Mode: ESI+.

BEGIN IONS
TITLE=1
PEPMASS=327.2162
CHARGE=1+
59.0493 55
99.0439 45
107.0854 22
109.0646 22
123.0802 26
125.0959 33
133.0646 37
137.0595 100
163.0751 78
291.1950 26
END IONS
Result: The ion is C18H31O5+. RT 3.7 min.
Peaks: 59.0493: C3H7O+; 99.0439: C5H7O2+; 107.0854: C8H11+; 109.0646: C7H9O+; 133.0646: C9H9O+; 137.0595: C8H9O2+; 163.0751: C10H11O2+; 291.1950: C18H27O3+ loss of 2 H2O

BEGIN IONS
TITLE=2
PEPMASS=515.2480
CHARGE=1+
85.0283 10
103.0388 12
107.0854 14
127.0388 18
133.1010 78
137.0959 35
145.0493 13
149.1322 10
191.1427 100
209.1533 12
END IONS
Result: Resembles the [M+H]+ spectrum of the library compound (CC1=C(C=CC(C)OC2OC(CO)C(O)C(O)C2OC2OCC(O)(CO)C2O)C(C)(C)CC(=O)C1, m/z 503.2487); the precursor differs by +C. 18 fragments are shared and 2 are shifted. So [M+H]+ of C25H38O11. The link is tentative. RT 3.7 min.
Peaks: 85.0283: C4H5O2+; 107.0854: C8H11+; 133.1010: C10H13+; 137.0959: C9H13O+; 145.0493: C6H9O4+; 149.1322: C11H17+; 191.1427: C13H19O+; 209.1533: C13H21O2+

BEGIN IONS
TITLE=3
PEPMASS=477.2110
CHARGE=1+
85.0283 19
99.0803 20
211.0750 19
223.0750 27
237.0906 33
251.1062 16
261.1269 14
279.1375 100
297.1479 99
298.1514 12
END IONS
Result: C25H33O9+; most likely C25H32O9 as [M+H]+. No structure assigned. RT 3.7 min.
Peaks: 85.0283: C4H5O2+; 99.0803: C6H11O+; 211.0750: C14H11O2+; 223.0750: C15H11O2+; 237.0906: C16H13O2+; 251.1062: C17H15O2+; 261.1269: C19H17O+; 279.1375: C19H19O2+; 297.1479: C19H21O3+

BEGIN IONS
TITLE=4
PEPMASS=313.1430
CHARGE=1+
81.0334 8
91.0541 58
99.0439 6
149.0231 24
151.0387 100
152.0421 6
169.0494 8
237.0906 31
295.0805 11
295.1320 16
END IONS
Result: The ion is C19H21O4+. RT 3.7 min.
Peaks: 81.0334: C5H5O+; 91.0541: C7H7+; 99.0439: C5H7O2+; 149.0231: C8H5O3+; 151.0387: C8H7O3+; 169.0494: C8H9O4+; 237.0906: C16H13O2+ loss of C3H8O2; 295.1320: C19H19O3+ loss of H2O

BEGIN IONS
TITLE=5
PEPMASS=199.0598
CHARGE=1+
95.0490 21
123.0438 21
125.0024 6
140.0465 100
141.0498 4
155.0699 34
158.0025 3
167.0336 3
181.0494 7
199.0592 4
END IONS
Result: [M+H]+ of Syringic acid (C9H10O5); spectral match. COc1cc(C(=O)O)cc(OC)c1O. Belongs to Benzenoids > Benzene and substituted derivatives. RT 3.7 min.
Peaks: 95.0490: C6H7O+; 123.0438: C7H7O2+ loss of C2H4O3; 140.0465: C7H8O3+•; 155.0699: C8H11O3+ loss of CO2; 167.0336: C8H7O4+ loss of CH4O; 181.0494: C9H9O4+ loss of H2O; 199.0592: C9H11O5+ precursor

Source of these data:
Source given for the study: built environment
MS platform: Q Exactive
Preparation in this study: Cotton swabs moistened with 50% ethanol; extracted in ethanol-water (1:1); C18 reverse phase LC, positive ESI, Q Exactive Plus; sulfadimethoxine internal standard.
Sample metadata: extract: 50% ethanol; method: C18 positive ESI Q Exactive Plus
Project: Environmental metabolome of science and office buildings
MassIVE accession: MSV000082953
